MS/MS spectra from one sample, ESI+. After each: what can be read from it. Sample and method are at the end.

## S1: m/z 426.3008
69.0703/16 C5H9+|70.0656/13 C4H8N+|72.0812/11 C4H10N+|81.0702/39 C6H9+|95.0857/21 C7H11+|109.1014/15 C8H13+|121.1015/11|123.1169/9 C9H15+|135.1171/11|138.0553/8 C7H8NO2+|151.0758/16 C9H11O2+|165.0912/12 C10H13O2+|166.0502/100 C8H8NO3+|189.1278/9 C13H17O+
Identity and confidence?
Best ion formula, uncertain: C27H40NO3+. Confidence 0.89. It comes off at 6.3 min.

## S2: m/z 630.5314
67.0547/38 C5H7+|69.0703/27 C5H9+|81.0701/82 C6H9+|83.0858/25 C6H11+|89.0599/25|95.0857/71 C7H11+|97.1013/28 C7H13+|107.0857/24 C8H11+|109.1014/55 C8H13+|121.1013/37|123.1170/25 C9H15+|135.1171/41|279.2323/100 C18H31O2+|297.2429/40 C18H33O3+
Identity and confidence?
Composition C36H72NO7+; not identified further. Confidence 0.95. It comes off at 6.3 min.

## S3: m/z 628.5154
67.0546/50 C5H7+|81.0701/64 C6H9+|89.0599/41|93.0700/35 C7H9+|95.0857/56 C7H11+|107.0857/55 C8H11+|109.1014/54 C8H13+|121.1013/74|135.1170/96|149.1327/28 C11H17+|259.2058/40 C18H27O+|277.2166/100 C18H29O2+|295.2272/47 C18H31O3+|313.2375/41 C18H33O4+
Annotation?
C36H70NO7+; most likely C36H66O7 as [M+NH4]+. No structure assigned. Confidence 0.95. It comes off at 6.3 min.
Possible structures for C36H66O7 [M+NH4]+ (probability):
0.07 CCCCCC=CCC(O)C(O)CCCCCCCC(=O)OC(CCCCCCCC(=O)O)C(O)CC=CCCCCC (in silico)
0.06 CCCCCC=CCC(O)C(O)CCCCCCCC(=O)OC(CC=CCCCCC)C(O)CCCCCCCC(=O)O (in silico)
0.87 not listed

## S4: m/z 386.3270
60.0449/72 C2H6NO+|67.0547/23 C5H7+|69.0703/18 C5H9+|81.0702/32 C6H9+|95.0856/28 C7H11+|97.1012/12 C7H13+|109.1013/22 C8H13+|124.0429/16|266.2846/50 C18H36N+|284.2954/20 C18H38NO+|308.2952/19 C20H38NO+ (loss of C2H6O3)|326.3057/100 C20H40NO2+ (loss of C2H4O2)|327.3090/19|368.3163/24 C22H42NO3+ (loss of H2O)
What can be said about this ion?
Composition C22H44NO4+; not identified further. Class: Carboxylic acids and derivatives. Confidence 1.00. It comes off at 6.4 min.

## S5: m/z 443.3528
69.0702/41 C5H9+|81.0701/48 C6H9+|83.0857/27 C6H11+|95.0856/53 C7H11+|107.0857/30 C8H11+|109.1014/48 C8H13+|121.1014/29|135.1169/24|139.0755/22 C8H11O2+|151.0756/100 C9H11O2+|165.0912/67 C10H13O2+|191.1068/40 C12H15O2+|205.1225/19 C13H17O2+|443.3533/32 precursor
Annotation?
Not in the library, but it fragments like ergocalciferol (C=C1CCC(O)CC1=CC=C1CCCC2(C)C1CCC2C(C)C=CC(C)C(C)C) offset by +46.0055 = +CH2O2. Ion C29H47O3+, neutral C29H46O3. The formula is firmer than the structure. It comes off at 6.4 min.

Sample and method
Species: Mus musculus
Instrument: Q Exactive
Study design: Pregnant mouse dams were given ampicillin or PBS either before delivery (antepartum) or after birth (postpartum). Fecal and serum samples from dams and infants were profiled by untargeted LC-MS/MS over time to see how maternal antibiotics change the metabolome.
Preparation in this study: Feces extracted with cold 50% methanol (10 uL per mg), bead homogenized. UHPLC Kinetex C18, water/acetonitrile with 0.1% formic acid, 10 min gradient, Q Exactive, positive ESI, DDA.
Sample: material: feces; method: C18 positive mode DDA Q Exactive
Data set: Maternal Infant Mouse Antibiotics
MassIVE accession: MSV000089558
